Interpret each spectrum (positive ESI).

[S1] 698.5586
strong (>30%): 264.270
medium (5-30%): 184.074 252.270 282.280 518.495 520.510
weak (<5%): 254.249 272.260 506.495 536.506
Lipid: HexCer 18:1;O2/16:1 (C40H75NO8, [M+H]+). It comes off at 14.0 min.
Peaks:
- 536.506 C34H66NO3+
- 520.510 C34H66NO2+
- 518.495 C34H64NO2+
- 506.495 C33H64NO2+
- 282.280 C18H36NO+
- 272.260 C16H34NO2+
- 264.270 C18H34N+
- 252.270 C17H34N+

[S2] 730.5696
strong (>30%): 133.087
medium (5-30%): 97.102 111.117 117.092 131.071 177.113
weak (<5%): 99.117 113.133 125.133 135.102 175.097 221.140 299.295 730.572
C37H80NO12+; most likely C37H76O12 as [M+NH4]+. No structure assigned. Likely class: Organooxygen compounds. It comes off at 9.2 min.
Possible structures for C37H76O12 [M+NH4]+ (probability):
- CCCCCCCCCCCCCCCOCCOCCOCCOCCOCCOCCOCCOCCOCCOCCOCCO 0.51
- none of these 0.49
Peaks:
- 730.572 C37H80NO12+ (precursor)
- 177.113 C8H17O4+
- 133.087 C6H13O3+
- 131.071 C6H11O3+
- 117.092 C6H13O2+
- 111.117 C8H15+
- 97.102 C7H13+

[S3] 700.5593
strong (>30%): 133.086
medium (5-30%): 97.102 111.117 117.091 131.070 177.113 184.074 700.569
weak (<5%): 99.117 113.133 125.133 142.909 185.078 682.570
C36H78NO11+; most likely C36H74O11 as [M+NH4]+. No structure assigned. Likely class: Organooxygen compounds. It comes off at 10.3 min.
Possible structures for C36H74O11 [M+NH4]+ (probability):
- CCCCCCCCCCCCCCCCOCCOCCOCCOCCOCCOCCOCCOCCOCCOCCO 0.50
- none of these 0.50
Peaks:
- 184.074 C9H12O4+•
- 177.113 C8H17O4+
- 133.086 C6H13O3+
- 131.070 C6H11O3+
- 117.091 C6H13O2+
- 111.117 C8H15+
- 99.117 C7H15+
- 97.102 C7H13+

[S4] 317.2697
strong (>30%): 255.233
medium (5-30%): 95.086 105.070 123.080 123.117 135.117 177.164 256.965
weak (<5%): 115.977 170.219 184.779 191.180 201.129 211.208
Composition C18H37O4+; not identified further. It comes off at 8.7 min.
Possible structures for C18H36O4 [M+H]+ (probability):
- 2-(2-hydroxyethoxy)ethyl tetradecanoate, CCCCCCCCCCCCCC(=O)OCCOCCO 0.29
- 9,10-Dihydroxystearic acid, CCCCCCCCC(O)C(O)CCCCCCCC(=O)O 0.05
- none of these 0.66
Peaks:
- 255.233 C16H31O2+
- 135.117 C10H15+
- 123.117 C9H15+
- 105.070 C8H9+
- 95.086 C7H11+

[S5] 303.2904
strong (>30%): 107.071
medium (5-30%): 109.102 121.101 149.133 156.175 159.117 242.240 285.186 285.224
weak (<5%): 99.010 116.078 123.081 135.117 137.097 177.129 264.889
C18H39O3+; most likely C18H38O3 as [M+H]+. No structure assigned. It comes off at 10.1 min.
Possible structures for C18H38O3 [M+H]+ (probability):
- 2-(2-tetradecoxyethoxy)ethanol, CCCCCCCCCCCCCCOCCOCCO 0.38
- none of these 0.62
Peaks:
- 149.133 C11H17+
- 121.101 C9H13+
- 109.102 C8H13+
- 107.071 C4H11O3+

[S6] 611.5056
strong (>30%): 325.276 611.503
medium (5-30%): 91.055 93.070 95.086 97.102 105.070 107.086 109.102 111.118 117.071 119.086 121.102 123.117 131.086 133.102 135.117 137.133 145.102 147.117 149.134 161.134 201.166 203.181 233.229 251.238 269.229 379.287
Tentative composition C40H67O4+. It comes off at 14.3 min.
Peaks:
- 611.503 C40H67O4+ (precursor)
- 379.287 C23H39O4+
- 325.276 C20H37O3+
- 269.229 C20H29+
- 251.238 C17H31O+
- 203.181 C15H23+
- 201.166 C15H21+
- 161.134 C12H17+
- 149.134 C11H17+
- 147.117 C11H15+
- 145.102 C11H13+
- 137.133 C10H17+
- 135.117 C10H15+
- 133.102 C10H13+
- 131.086 C10H11+
- 123.117 C9H15+
- 121.102 C9H13+
- 119.086 C9H11+
- 117.071 C9H9+
- 111.118 C8H15+
- 109.102 C8H13+
- 107.086 C8H11+
- 105.070 C8H9+
- 97.102 C7H13+
- 95.086 C7H11+
- 93.070 C7H9+
- 91.055 C7H7+

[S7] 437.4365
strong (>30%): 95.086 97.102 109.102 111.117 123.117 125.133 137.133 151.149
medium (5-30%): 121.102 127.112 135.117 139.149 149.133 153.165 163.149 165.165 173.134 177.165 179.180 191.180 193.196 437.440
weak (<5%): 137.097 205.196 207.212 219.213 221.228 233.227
Composition C29H57O2+; not identified further. It comes off at 12.8 min.
Peaks:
- 437.440 C29H57O2+ (precursor)
- 233.227 C17H29+
- 207.212 C15H27+
- 205.196 C15H25+
- 193.196 C14H25+
- 191.180 C14H23+
- 179.180 C13H23+
- 177.165 C13H21+
- 165.165 C12H21+
- 163.149 C12H19+
- 153.165 C11H21+
- 151.149 C11H19+
- 149.133 C11H17+
- 139.149 C10H19+
- 137.133 C10H17+
- 135.117 C10H15+
- 127.112 C8H15O+
- 125.133 C9H17+
- 123.117 C9H15+
- 121.102 C9H13+
- 111.117 C8H15+
- 109.102 C8H13+
- 97.102 C7H13+
- 95.086 C7H11+

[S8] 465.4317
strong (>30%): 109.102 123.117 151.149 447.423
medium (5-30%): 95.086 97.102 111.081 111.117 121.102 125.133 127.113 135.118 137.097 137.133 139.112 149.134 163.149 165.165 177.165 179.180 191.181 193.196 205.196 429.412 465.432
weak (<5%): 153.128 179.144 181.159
Composition C30H57O3+; not identified further. It comes off at 11.1 min.
Peaks:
- 465.432 C30H57O3+ (precursor)
- 447.423 C30H55O2+
- 429.412 C30H53O+
- 205.196 C15H25+
- 193.196 C14H25+
- 191.181 C14H23+
- 181.159 C12H21O+
- 179.180 C13H23+
- 179.144 C12H19O+
- 177.165 C13H21+
- 165.165 C12H21+
- 163.149 C12H19+
- 153.128 C10H17O+
- 151.149 C11H19+
- 149.134 C11H17+
- 139.112 C9H15O+
- 137.133 C10H17+
- 137.097 C9H13O+
- 135.118 C10H15+
- 127.113 C8H15O+
- 125.133 C9H17+
- 123.117 C9H15+
- 121.102 C9H13+
- 111.117 C8H15+
- 111.081 C7H11O+
- 109.102 C8H13+
- 97.102 C7H13+
- 95.086 C7H11+

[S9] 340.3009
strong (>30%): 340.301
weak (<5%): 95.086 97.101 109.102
Composition C24H38N+; not identified further. It comes off at 14.8 min.
Peaks:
- 340.301 C24H38N+ (precursor)
- 109.102 C8H13+
- 97.101 C7H13+
- 95.086 C7H11+

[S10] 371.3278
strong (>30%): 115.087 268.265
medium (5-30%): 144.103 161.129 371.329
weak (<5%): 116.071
Composition C21H43N2O3+; not identified further. Likely class: Carboxylic acids and derivatives. It comes off at 8.6 min.
Peaks:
- 371.329 C21H43N2O3+ (precursor)
- 268.265 C17H34NO+
- 161.129 C7H17N2O2+
- 144.103 C7H14NO2+
- 115.087 C5H11N2O+

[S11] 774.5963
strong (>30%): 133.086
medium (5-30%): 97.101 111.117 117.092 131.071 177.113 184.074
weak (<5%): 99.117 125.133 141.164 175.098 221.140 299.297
C39H84NO13+; most likely C39H80O13 as [M+NH4]+. No structure assigned. Likely class: Organooxygen compounds. It comes off at 9.1 min.
Possible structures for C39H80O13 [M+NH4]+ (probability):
- CCCCCCCCCCCCCCCOCCOCCOCCOCCOCCOCCOCCOCCOCCOCCOCCOCCO 0.48
- none of these 0.52
Peaks:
- 177.113 C8H17O4+
- 133.086 C6H13O3+
- 131.071 C6H11O3+
- 117.092 C6H13O2+
- 111.117 C8H15+
- 97.101 C7H13+

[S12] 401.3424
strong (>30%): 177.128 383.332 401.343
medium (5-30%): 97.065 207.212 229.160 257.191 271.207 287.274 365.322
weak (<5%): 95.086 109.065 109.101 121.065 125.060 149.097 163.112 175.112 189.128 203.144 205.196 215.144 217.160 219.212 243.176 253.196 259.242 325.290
C27H44O2, [M+H]+: 7-alpha-hydroxy-4-cholesten-3-one or an isomer (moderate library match). CC(C)CCCC(C)C1CCC2C3C(O)CC4=CC(=O)CCC4(C)C3CCC12C The isomer 7alpha-Hydroxy-4-cholesten-3-one (CC(C)CCCC(C)C1CCC2C3C(O)C=C4CC(=O)CCC4(C)C3CCC12C) fits about as well. (Lipids and lipid-like molecules / Steroids and steroid derivatives). It comes off at 11.7 min.
Peaks:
- 401.343 C27H45O2+ (precursor)
- 383.332 C27H43O+
- 365.322 C27H41+
- 325.290 C24H37+
- 287.274 C21H35+
- 271.207 C19H27O+
- 257.191 C18H25O+
- 229.160 C16H21O+
- 217.160 C15H21O+
- 207.212 C15H27+
- 205.196 C15H25+
- 203.144 C14H19O+
- 189.128 C13H17O+
- 177.128 C12H17O+
- 175.112 C12H15O+
- 163.112 C11H15O+
- 149.097 C10H13O+
- 125.060 C7H9O2+
- 121.065 C8H9O+
- 109.101 C8H13+
- 97.065 C6H9O+
- 95.086 C7H11+

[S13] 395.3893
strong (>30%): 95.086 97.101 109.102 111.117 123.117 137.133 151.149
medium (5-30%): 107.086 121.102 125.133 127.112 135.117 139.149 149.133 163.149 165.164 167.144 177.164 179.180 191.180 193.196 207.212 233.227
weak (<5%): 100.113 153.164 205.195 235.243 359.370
C26H51O2+; most likely C26H50O2 as [M+H]+. No structure assigned. It comes off at 10.2 min.
Peaks:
- 235.243 C17H31+
- 207.212 C15H27+
- 193.196 C14H25+
- 191.180 C14H23+
- 179.180 C13H23+
- 177.164 C13H21+
- 167.144 C11H19O+
- 165.164 C12H21+
- 163.149 C12H19+
- 153.164 C11H21+
- 151.149 C11H19+
- 149.133 C11H17+
- 139.149 C10H19+
- 137.133 C10H17+
- 135.117 C10H15+
- 127.112 C8H15O+
- 125.133 C9H17+
- 123.117 C9H15+
- 121.102 C9H13+
- 111.117 C8H15+
- 109.102 C8H13+
- 107.086 C8H11+
- 97.101 C7H13+
- 95.086 C7H11+

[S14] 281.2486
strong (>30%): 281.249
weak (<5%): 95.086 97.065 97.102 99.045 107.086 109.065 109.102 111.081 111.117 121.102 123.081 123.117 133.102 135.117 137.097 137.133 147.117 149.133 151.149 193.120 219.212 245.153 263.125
Composition C18H33O2+; not identified further. It comes off at 9.3 min.
Peaks:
- 281.249 C18H33O2+ (precursor)
- 219.212 C16H27+
- 151.149 C11H19+
- 149.133 C11H17+
- 147.117 C11H15+
- 137.133 C10H17+
- 137.097 C9H13O+
- 135.117 C10H15+
- 133.102 C10H13+
- 123.117 C9H15+
- 123.081 C8H11O+
- 121.102 C9H13+
- 111.117 C8H15+
- 111.081 C7H11O+
- 109.102 C8H13+
- 109.065 C7H9O+
- 107.086 C8H11+
- 99.045 C5H7O2+
- 97.102 C7H13+
- 97.065 C6H9O+
- 95.086 C7H11+

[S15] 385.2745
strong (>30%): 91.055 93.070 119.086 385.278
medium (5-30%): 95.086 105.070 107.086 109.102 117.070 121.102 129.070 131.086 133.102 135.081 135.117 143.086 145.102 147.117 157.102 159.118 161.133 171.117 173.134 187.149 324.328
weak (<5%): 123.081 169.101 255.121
Composition C25H37O3+; not identified further. It comes off at 11.9 min.
Peaks:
- 385.278 C25H37O3+ (precursor)
- 187.149 C14H19+
- 173.134 C13H17+
- 171.117 C13H15+
- 169.101 C13H13+
- 161.133 C12H17+
- 159.118 C12H15+
- 157.102 C12H13+
- 147.117 C11H15+
- 145.102 C11H13+
- 143.086 C11H11+
- 135.117 C10H15+
- 135.081 C9H11O+
- 133.102 C10H13+
- 131.086 C10H11+
- 129.070 C10H9+
- 123.081 C8H11O+
- 121.102 C9H13+
- 119.086 C9H11+
- 117.070 C9H9+
- 109.102 C8H13+
- 107.086 C8H11+
- 105.070 C8H9+
- 95.086 C7H11+
- 93.070 C7H9+
- 91.055 C7H7+

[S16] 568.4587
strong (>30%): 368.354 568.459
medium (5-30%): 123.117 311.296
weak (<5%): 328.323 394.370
Tentative composition C33H62NO6+. It comes off at 13.9 min.
Peaks:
- 568.459 C33H62NO6+ (precursor)
- 394.370 C25H48NO2+
- 368.354 C23H46NO2+
- 311.296 C20H39O2+
- 123.117 C9H15+

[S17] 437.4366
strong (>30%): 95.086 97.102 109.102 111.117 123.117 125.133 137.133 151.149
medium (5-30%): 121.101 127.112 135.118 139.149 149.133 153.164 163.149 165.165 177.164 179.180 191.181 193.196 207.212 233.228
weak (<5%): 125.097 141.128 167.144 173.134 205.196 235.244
Composition C29H57O2+; not identified further. It comes off at 13.4 min.
Peaks:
- 233.228 C17H29+
- 207.212 C15H27+
- 193.196 C14H25+
- 191.181 C14H23+
- 179.180 C13H23+
- 177.164 C13H21+
- 167.144 C11H19O+
- 165.165 C12H21+
- 163.149 C12H19+
- 153.164 C11H21+
- 151.149 C11H19+
- 149.133 C11H17+
- 139.149 C10H19+
- 137.133 C10H17+
- 135.118 C10H15+
- 127.112 C8H15O+
- 125.133 C9H17+
- 123.117 C9H15+
- 121.101 C9H13+
- 111.117 C8H15+
- 109.102 C8H13+
- 97.102 C7H13+
- 95.086 C7H11+

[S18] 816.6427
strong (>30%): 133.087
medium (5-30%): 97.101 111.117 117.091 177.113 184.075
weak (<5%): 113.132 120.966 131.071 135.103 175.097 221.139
C42H90NO13+; most likely C42H86O13 as [M+NH4]+. No structure assigned. Likely class: Organooxygen compounds. It comes off at 11.9 min.
Possible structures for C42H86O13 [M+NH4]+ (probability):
- CCCCCCCCCCCCCCCCCCOCCOCCOCCOCCOCCOCCOCCOCCOCCOCCOCCOCCO 0.49
- none of these 0.51
Peaks:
- 177.113 C8H17O4+
- 133.087 C6H13O3+
- 131.071 C6H11O3+
- 117.091 C6H13O2+
- 111.117 C8H15+
- 97.101 C7H13+

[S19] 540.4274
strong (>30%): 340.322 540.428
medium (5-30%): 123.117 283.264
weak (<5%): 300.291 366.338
Composition C31H58NO6+; not identified further. Likely class: Fatty Acyls. It comes off at 11.5 min.
Peaks:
- 540.428 C31H58NO6+ (precursor)
- 366.338 C23H44NO2+
- 340.322 C21H42NO2+
- 300.291 C18H38NO2+
- 283.264 C18H35O2+
- 123.117 C9H15+

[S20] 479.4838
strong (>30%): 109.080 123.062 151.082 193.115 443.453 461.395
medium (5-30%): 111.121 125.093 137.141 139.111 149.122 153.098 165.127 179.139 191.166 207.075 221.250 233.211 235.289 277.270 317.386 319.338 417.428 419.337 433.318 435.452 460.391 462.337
No confident match or formula. It comes off at 15.6 min.

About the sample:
Species: Homo sapiens
Mass spectrometer: LTQ Orbitrap Velos
Preparation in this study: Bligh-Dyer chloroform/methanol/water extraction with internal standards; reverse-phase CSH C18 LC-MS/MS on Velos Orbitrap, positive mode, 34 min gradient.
Study design: Lipidomics of human HEK293T cells to see how SARS-CoV-2 changes host lipids. Cells were either infected with SARS-CoV-2 or mock-infected, or transfected with individual viral proteins or an empty vector control.
Time: 24 h
Treatment: SARS-CoV-2 infection (USA-WA1/2020)
Strain: HEK293T-ACE2
Material: cells
Project: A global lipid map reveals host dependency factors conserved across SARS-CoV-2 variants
